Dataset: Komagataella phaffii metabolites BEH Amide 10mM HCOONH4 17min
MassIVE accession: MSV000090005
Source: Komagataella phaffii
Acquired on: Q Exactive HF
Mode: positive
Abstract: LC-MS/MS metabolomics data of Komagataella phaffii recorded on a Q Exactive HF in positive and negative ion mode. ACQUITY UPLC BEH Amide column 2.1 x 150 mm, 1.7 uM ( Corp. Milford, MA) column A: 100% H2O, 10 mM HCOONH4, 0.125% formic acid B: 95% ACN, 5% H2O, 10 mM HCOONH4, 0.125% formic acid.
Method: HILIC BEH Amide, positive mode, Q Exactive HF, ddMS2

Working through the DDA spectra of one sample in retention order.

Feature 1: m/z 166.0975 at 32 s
80.9479 3
124.0869 100 C6H10N3+ (loss of C2H2O)
125.0710 9 C6H9N2O+ (loss of C2H3N)
166.0977 48 precursor
Assignment: Likely formula C8H11N3O ([M+H]+, ion C8H12N3O+). Likely class: Organonitrogen compounds.
Ranked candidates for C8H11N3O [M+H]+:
  N-(4,6-dimethylpyrimidin-2-yl)acetamide, CC(=O)Nc1nc(C)cc(C)n1 0.05
  N-(2,5-dimethylpyrimidin-4-yl)acetamide, CC(=O)Nc1nc(C)ncc1C (in silico) 0.05
  other 0.90

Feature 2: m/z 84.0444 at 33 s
56.0497 15 C3H6N+ (loss of CO)
57.0450 3
84.0444 100 precursor
Assignment: Composition C4H6NO+; not identified further. May be an in-source fragment.

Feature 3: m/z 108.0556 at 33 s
67.0289 3 C3H3N2+ (loss of C2H3N)
68.0370 2
81.0449 12 C4H5N2+ (loss of HCN)
81.0905 2
93.0573 4
108.0556 100 precursor
Assignment: Likely formula C5H5N3 ([M+H]+, ion C5H6N3+).

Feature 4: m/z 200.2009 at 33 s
57.0701 6 C4H9+
68.9263 4
69.0366 5
71.0856 4 C5H11+
72.0538 4
88.0756 12 C4H10NO+
100.0756 4 C5H10NO+
102.0912 5 C5H12NO+ (loss of C7H14)
119.1437 4
132.0390 4
182.1173 5
190.0258 4
200.2009 100 precursor
Assignment: Likely formula C12H25NO ([M+H]+, ion C12H26NO+).
Ranked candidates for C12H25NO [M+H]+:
  Dodecanamide, CCCCCCCCCCCC(N)=O 0.30
  4-octylmorpholine, CCCCCCCCN1CCOCC1 0.25
  other 0.45

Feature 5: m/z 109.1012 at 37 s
67.0543 100 C5H7+ (loss of C3H6)
81.0699 46 C6H9+ (loss of C2H4)
109.1013 44 precursor
Assignment: Composition C8H13+; not identified further.

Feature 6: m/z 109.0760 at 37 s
59.0089 4
67.0542 17 C5H7+ (loss of CH2N2)
68.0496 6 C4H6N+ (loss of C2H3N)
69.0751 3
70.9639 3
81.0699 7
85.8963 4
109.0760 100 precursor
Assignment: Composition C6H9N2+; not identified further. Likely class: Diazines.

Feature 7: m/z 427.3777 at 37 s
57.0701 20 C4H9+
69.0762 6
71.0856 25 C5H11+
95.0853 5 C7H11+
97.0647 6 C6H9O+
121.1013 22 C9H13+
139.1118 57 C9H15O+
146.0257 5
180.8402 6
185.1173 8 C10H17O3+
203.1279 100 C10H19O4+
221.8584 6
257.2924 6
362.9850 6
Assignment: Likely formula C26H50O4 ([M+H]+, ion C26H51O4+). Likely class: Fatty Acyls.
Ranked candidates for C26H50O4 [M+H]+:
  bis (2ethylhexyl) sebacate, CCCCC(CC)COC(=O)CCCCCCCCC(=O)OCC(CC)CCCC 0.30
  Dioctyl sebacate, CCCCCCCCOC(=O)CCCCCCCCC(=O)OCCCCCCCC 0.15
  bis(6-methylheptyl) decanedioate, CC(C)CCCCCOC(=O)CCCCCCCCC(=O)OCCCCCC(C)C 0.05
  bis(2,2,4-trimethylpentyl) decanedioate, CC(C)CC(C)(C)COC(=O)CCCCCCCCC(=O)OCC(C)(C)CC(C)C 0.03
  other 0.47

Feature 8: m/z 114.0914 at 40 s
55.0544 1 C4H7+ (loss of C2H5NO)
67.0543 2 C5H7+ (loss of CH5NO)
68.0495 2 C4H6N+ (loss of C2H6O)
69.0699 11 C5H9+ (loss of CH3NO)
70.0653 1 C4H8N+ (loss of C2H4O)
72.0444 2 C3H6NO+ (loss of C3H6)
72.0807 3 C4H10N+ (loss of C2H2O)
79.0542 13 C6H7+ (loss of H2O + NH3)
80.9677 1
84.0808 1 C5H10N+ (loss of CH2O)
86.0712 2
86.0964 1 C5H12N+ (loss of CO)
91.9815 1
96.0808 8 C6H10N+ (loss of H2O)
97.0648 3 C6H9O+ (loss of NH3)
102.0641 1
114.0913 100 precursor
Assignment: Composition C6H12NO+; not identified further.

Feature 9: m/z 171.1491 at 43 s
50.9777 4
55.0545 10 C4H7+
57.0038 4
57.0337 7 C3H5O+
57.0701 80 C4H9+
64.0442 4
69.0701 5 C5H9+
72.0445 34 C3H6NO+ (loss of C6H13N)
73.0285 80
83.0854 11 C6H11+ (loss of C3H8N2O)
89.0710 73 C3H9N2O+ (loss of C6H10)
93.0701 5 C7H9+ (loss of C2H10N2O)
94.0732 4
101.0598 19
107.0854 4 C8H11+ (loss of CH8N2O)
108.0888 4
109.1011 5 C8H13+ (loss of CH6N2O)
114.9616 5
126.0993 5
129.0910 5
136.0836 5
171.1491 100 precursor
Assignment: Likely formula C9H18N2O ([M+H]+, ion C9H19N2O+).
Ranked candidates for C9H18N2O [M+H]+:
  3-Cyclohexyl-1,1-dimethylurea, CN(C)C(=O)NC1CCCCC1 0.27
  N,N,4,4,6-pentamethyl-5,6-dihydro-1,3-oxazin-2-amine, CC1CC(C)(C)N=C(N(C)C)O1 0.05
  other 0.68

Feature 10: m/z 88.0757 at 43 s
60.0809 43 C3H10N+ (loss of CO)
70.0651 33 C4H8N+ (loss of H2O)
88.0756 100 precursor
Assignment: Composition C4H10NO+; not identified further. May be an in-source fragment.

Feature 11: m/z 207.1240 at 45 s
57.0700 5 C4H9+
59.0493 5 C3H7O+
73.0648 18 C4H9O+
83.0603 9 C4H7N2+
89.0597 18
124.0870 19 C6H10N3+ (loss of C4H5NO)
125.0709 4
148.0870 12 C8H10N3+ (loss of C2H5NO)
165.1136 100 C8H13N4+ (loss of C2H2O)
166.0973 10 C8H12N3O+ (loss of C2H3N)
207.1244 15 precursor
Assignment: Composition C10H15N4O+; not identified further.

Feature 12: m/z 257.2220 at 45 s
64.0248 3
71.0855 5 C5H11+
90.0186 4
101.0278 3
141.1387 16 C8H17N2+
142.0303 3
142.1227 100 C8H16NO+
159.1495 24 C8H19N2O+ (loss of C6H10O)
168.1051 3
Assignment: Likely formula C14H28N2O2 ([M+H]+, ion C14H29N2O2+). Likely class: Fatty Acyls.
Ranked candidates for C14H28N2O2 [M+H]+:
  N-[2-(hexanoylamino)ethyl]hexanamide, CCCCCC(=O)NCCNC(=O)CCCCC 0.20
  2-ethyl-N-[2-(2-ethylbutanoylamino)ethyl]butanamide, CCC(CC)C(=O)NCCNC(=O)C(CC)CC 0.06
  other 0.74

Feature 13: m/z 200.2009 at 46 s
69.0285 4
71.0393 4
74.0602 4 C3H8NO+
88.0755 12 C4H10NO+
109.1009 4 C8H13+ (loss of C4H13NO)
148.9771 5
200.2010 100 precursor
Assignment: Likely formula C12H25NO ([M+H]+, ion C12H26NO+).
Ranked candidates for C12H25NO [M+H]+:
  Dodecanamide, CCCCCCCCCCCC(N)=O 0.49
  N-decylacetamide, CCCCCCCCCCNC(C)=O 0.08
  other 0.43

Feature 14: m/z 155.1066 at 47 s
55.0545 13 C4H7+
57.0337 4 C3H5O+ (loss of C6H10O)
59.0493 5 C3H7O+ (loss of C6H8O)
67.0544 100 C5H7+ (loss of C4H8O2)
71.0491 6 C4H7O+ (loss of C5H8O)
81.0699 20 C6H9+ (loss of C3H6O2)
83.0856 11 C6H11+ (loss of C3H4O2)
95.0854 8 C7H11+ (loss of C2H4O2)
97.0649 7 C6H9O+ (loss of C3H6O)
98.9841 61
109.1013 35 C8H13+ (loss of CH2O2)
127.0755 25 C7H11O2+ (loss of C2H4)
137.0598 5
Assignment: Likely formula C9H14O2 ([M+H]+, ion C9H15O2+).

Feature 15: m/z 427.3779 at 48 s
55.0841 6
57.0701 15 C4H9+
61.0585 5
65.9897 6
71.0855 22 C5H11+
81.0699 7 C6H9+
103.9573 6
121.1011 18 C9H13+
139.1117 61 C9H15O+
143.1009 6
159.0801 6
185.1169 13 C10H17O3+
203.1279 100 C10H19O4+
239.2429 6
256.2169 6
279.7255 6
281.6905 6
323.1052 5
336.9675 5
406.0251 6
Assignment: Likely formula C26H50O4 ([M+H]+, ion C26H51O4+). Likely class: Fatty Acyls.
Ranked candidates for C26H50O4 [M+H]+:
  bis (2ethylhexyl) sebacate, CCCCC(CC)COC(=O)CCCCCCCCC(=O)OCC(CC)CCCC 0.30
  Dioctyl sebacate, CCCCCCCCOC(=O)CCCCCCCCC(=O)OCCCCCCCC 0.15
  bis(6-methylheptyl) decanedioate, CC(C)CCCCCOC(=O)CCCCCCCCC(=O)OCCCCCC(C)C 0.05
  bis(2,2,4-trimethylpentyl) decanedioate, CC(C)CC(C)(C)COC(=O)CCCCCCCCC(=O)OCC(C)(C)CC(C)C 0.03
  other 0.47

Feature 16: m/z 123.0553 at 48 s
55.8914 3
80.0495 19 C5H6N+ (loss of HNCO)
81.0698 12
82.0650 5
96.0443 4 C5H6NO+ (loss of HCN)
123.0553 100 precursor
Assignment: Likely formula C6H6N2O ([M+H]+, ion C6H7N2O+).
Ranked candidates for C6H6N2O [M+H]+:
  Nicotinamide, NC(=O)c1cccnc1 0.30
  Isonicotinamide, NC(=O)c1ccncc1 0.30
  4H-pyrrolo[1,2-e][1,2,5]oxadiazine, C1=NOc2cccn2C1 0.03
  other 0.37

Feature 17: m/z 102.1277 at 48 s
58.0653 10 C3H8N+ (loss of C3H8)
72.0808 5 C4H10N+ (loss of C2H6)
74.0964 25 C4H12N+ (loss of C2H4)
102.1277 100 precursor
Assignment: Likely formula C6H15N ([M+H]+, ion C6H16N+). Likely class: Organonitrogen compounds.
Ranked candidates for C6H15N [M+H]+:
  Triethylamine, CCN(CC)CC 0.45
  other 0.55

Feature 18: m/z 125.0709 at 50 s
83.0603 3
84.0445 72 C4H6NO+ (loss of C2H3N)
107.0605 5 C6H7N2+ (loss of H2O)
125.0710 100 precursor
Assignment: Composition C6H9N2O+; not identified further.

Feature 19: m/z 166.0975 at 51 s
124.0870 100 C6H10N3+ (loss of C2H2O)
125.0710 7 C6H9N2O+ (loss of C2H3N)
166.0975 49 precursor
Assignment: Likely formula C8H11N3O ([M+H]+, ion C8H12N3O+). Likely class: Organonitrogen compounds.
Ranked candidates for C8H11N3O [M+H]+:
  N-(4,6-dimethylpyrimidin-2-yl)acetamide, CC(=O)Nc1nc(C)cc(C)n1 0.05
  N-(2,5-dimethylpyrimidin-4-yl)acetamide, CC(=O)Nc1nc(C)ncc1C (in silico) 0.05
  other 0.90

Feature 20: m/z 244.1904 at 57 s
55.0545 16 C4H7+
67.0543 21 C5H7+
69.0700 34 C5H9+
81.0699 67 C6H9+
83.0855 83 C6H11+
85.0648 11 C5H9O+
93.0699 21 C7H9+
95.0855 39 C7H11+
97.0648 20 C6H9O+
97.1012 82 C7H13+
107.0855 39 C8H11+
109.1012 11 C8H13+
111.0804 22 C7H11O+
111.1168 14
121.1012 47 C9H13+
125.0961 12 C8H13O+
133.1012 23
163.1481 100 C12H19+ (loss of CH7NO3)
173.1326 16 C13H17+ (loss of H9NO3)
181.1587 50 C12H21O+ (loss of CH5NO2)
209.1536 14 C13H21O2+ (loss of H2O + NH3)
226.1801 20 C13H24NO2+ (loss of H2O)
Assignment: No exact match. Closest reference: Brassylic acid, O=C(O)CCCCCCCCCCCC(=O)O ([M+H]+ 245.1747), shifted by -0.9840 (+HN -O). That gives C13H25NO3 ([M+H]+). Suggests O replaced by NH (such as acid to amide).

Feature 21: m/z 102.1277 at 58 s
58.0653 11 C3H8N+ (loss of C3H8)
72.0808 5 C4H10N+ (loss of C2H6)
74.0964 26 C4H12N+ (loss of C2H4)
102.1277 100 precursor
Assignment: Likely formula C6H15N ([M+H]+, ion C6H16N+). Likely class: Organonitrogen compounds.
Ranked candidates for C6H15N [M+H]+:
  Triethylamine, CCN(CC)CC 0.45
  other 0.55

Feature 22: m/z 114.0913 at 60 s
68.0495 1 C4H6N+ (loss of C2H6O)
69.0700 10 C5H9+ (loss of CH3NO)
71.0495 1 C4H7O+ (loss of C2H5N)
71.0857 1 C5H11+ (loss of HNCO)
72.0059 1
72.0210 1
72.0442 2 C3H6NO+ (loss of C3H6)
72.0807 3 C4H10N+ (loss of C2H2O)
74.0246 1
77.9511 1
79.0542 15 C6H7+ (loss of H2O + NH3)
86.0712 5
86.0964 1 C5H12N+ (loss of CO)
96.0807 9 C6H10N+ (loss of H2O)
97.0648 3 C6H9O+ (loss of NH3)
114.0913 100 precursor
Assignment: Composition C6H12NO+; not identified further.

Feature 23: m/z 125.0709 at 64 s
83.0604 5 C4H7N2+ (loss of C2H2O)
84.0444 57 C4H6NO+ (loss of C2H3N)
107.0604 5 C6H7N2+ (loss of H2O)
125.0710 100 precursor
Assignment: Composition C6H9N2O+; not identified further.

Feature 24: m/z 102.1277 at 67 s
58.0653 10 C3H8N+ (loss of C3H8)
72.0808 5 C4H10N+ (loss of C2H6)
74.0964 25 C4H12N+ (loss of C2H4)
102.1277 100 precursor
Assignment: Likely formula C6H15N ([M+H]+, ion C6H16N+). Likely class: Organonitrogen compounds.
Ranked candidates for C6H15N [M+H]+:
  Triethylamine, CCN(CC)CC 0.45
  other 0.55

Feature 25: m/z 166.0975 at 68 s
124.0869 100 C6H10N3+ (loss of C2H2O)
125.0709 8 C6H9N2O+ (loss of C2H3N)
166.0975 48 precursor
Assignment: Likely formula C8H11N3O ([M+H]+, ion C8H12N3O+). Likely class: Organonitrogen compounds.
Ranked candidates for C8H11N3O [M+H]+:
  N-(4,6-dimethylpyrimidin-2-yl)acetamide, CC(=O)Nc1nc(C)cc(C)n1 0.05
  N-(2,5-dimethylpyrimidin-4-yl)acetamide, CC(=O)Nc1nc(C)ncc1C (in silico) 0.05
  other 0.90
